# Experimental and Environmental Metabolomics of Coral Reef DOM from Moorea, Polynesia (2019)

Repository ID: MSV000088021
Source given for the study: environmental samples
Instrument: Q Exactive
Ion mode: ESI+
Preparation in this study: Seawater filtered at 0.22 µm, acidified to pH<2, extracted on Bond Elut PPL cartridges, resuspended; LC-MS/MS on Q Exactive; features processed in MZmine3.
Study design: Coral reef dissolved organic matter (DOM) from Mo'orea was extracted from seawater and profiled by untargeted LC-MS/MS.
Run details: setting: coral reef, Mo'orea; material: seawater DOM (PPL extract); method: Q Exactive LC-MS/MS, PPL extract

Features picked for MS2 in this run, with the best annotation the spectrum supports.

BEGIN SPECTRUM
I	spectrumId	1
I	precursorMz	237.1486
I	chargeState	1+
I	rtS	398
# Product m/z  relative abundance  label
85.065  18  C5H9O+
109.065  18  C7H9O+
119.086  18  C9H11+
137.096  48  C9H13O+
159.117  49  C12H15+
177.127  23  C12H17O+
179.107  85  C11H15O2+
219.102  17
219.138  37  C14H19O2+
237.148  100  C14H21O3+ (precursor)
END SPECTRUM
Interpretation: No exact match. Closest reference: Dihydroartemisinin, CC1CCC2C(C)C(O)OC3OC4(C)CCC1C32OO4 ([M+H-2H2O]+ 249.1485), shifted by -12.0000 (-C). (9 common, 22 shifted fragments) Ion formula C14H21O3+. The scaffold is a hypothesis.

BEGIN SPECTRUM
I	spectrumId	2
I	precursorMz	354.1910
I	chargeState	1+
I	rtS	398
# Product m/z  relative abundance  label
107.086  36  C8H11+
124.084  40
150.100  46
168.951  75
208.142  42
273.149  49  C17H21O3+
291.159  53  C17H23O4+
301.144  38  C18H21O4+
319.154  100  C18H23O5+
337.165  89  C18H25O6+
END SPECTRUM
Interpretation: C18H28NO6+; most likely C18H24O6 as [M+NH4]+. No structure assigned.
Ranked candidates for C18H24O6 [M+NH4]+: Dihydrotetrodecamycin, CC1OC(=O)C2=C1OC1C(O)C3(O)CCCCC3C(C)(C2=O)C1C 0.16; other 0.84

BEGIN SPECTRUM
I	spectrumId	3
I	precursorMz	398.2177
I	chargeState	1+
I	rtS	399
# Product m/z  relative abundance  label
101.060  37  C5H9O2+
131.070  61  C6H11O3+
299.164  29  C19H23O3+
317.138  29  C18H21O5+
317.175  70  C19H25O4+
335.147  28
345.170  66  C20H25O5+
363.142  37
363.181  100  C20H27O6+
381.192  38  C20H29O7+
END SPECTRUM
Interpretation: C20H32NO7+; most likely C20H28O7 as [M+NH4]+. No structure assigned.

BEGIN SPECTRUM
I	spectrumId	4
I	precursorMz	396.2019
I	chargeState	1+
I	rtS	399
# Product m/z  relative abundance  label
131.070  50  C6H11O3+
269.154  20  C18H21O2+
287.164  20  C18H23O3+
297.149  23  C19H21O3+
315.159  51  C19H23O4+
319.155  19  C18H23O5+
333.170  43  C19H25O5+
343.154  50  C20H23O5+
361.165  100  C20H25O6+
379.176  69  C20H27O7+
END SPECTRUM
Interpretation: C20H30NO7+; most likely C20H26O7 as [M+NH4]+. No structure assigned.

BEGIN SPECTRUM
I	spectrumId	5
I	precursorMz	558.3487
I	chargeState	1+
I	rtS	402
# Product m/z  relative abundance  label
81.070  11  C6H9+
87.044  12  C4H7O2+
89.060  75  C4H9O2+
99.044  100  C5H7O2+
99.081  24  C6H11O+
133.086  55  C6H13O3+
143.107  8  C8H15O2+
177.112  12  C8H17O4+
303.181  9  C15H27O6+
541.322  8  C25H49O12+
END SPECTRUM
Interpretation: C25H52NO12+; most likely C25H48O12 as [M+NH4]+. No structure assigned.

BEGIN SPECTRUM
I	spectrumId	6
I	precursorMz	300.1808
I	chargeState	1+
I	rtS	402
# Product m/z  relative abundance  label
107.086  15  C8H11+
113.060  9  C6H9O2+
181.086  23  C10H13O3+
205.122  12  C13H17O2+
207.102  12  C12H15O3+
223.133  38  C13H19O3+
225.112  30  C12H17O4+
247.133  12  C15H19O3+
265.144  54  C15H21O4+
283.154  100  C15H23O5+
END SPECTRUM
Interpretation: C15H26NO5+; most likely C15H22O5 as [M+NH4]+. No structure assigned.

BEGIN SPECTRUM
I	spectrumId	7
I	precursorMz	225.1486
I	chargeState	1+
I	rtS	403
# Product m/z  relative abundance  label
99.044  10  C5H7O2+
107.086  12  C8H11+
109.065  11  C7H9O+
111.081  11  C7H11O+
121.101  100  C9H13+
149.096  17  C10H13O+
161.133  16  C12H17+
179.143  11  C12H19O+
207.138  51  C13H19O2+
225.148  33  C13H21O3+ (precursor)
END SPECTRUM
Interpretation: C13H21O3+; most likely C13H20O3 as [M+H]+. No structure assigned.

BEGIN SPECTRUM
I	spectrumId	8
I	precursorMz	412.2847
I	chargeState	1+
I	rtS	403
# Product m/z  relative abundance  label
110.097  9  C7H12N+
123.080  5  C8H11O+
137.096  5  C9H13O+
258.186  40  C17H24NO+
270.185  15  C18H24NO+
299.200  6  C20H27O2+
377.159  9
394.275  9  C26H36NO2+
395.168  5
412.285  100  C26H38NO3+ (precursor)
END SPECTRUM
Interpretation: The ion is C26H38NO3+.
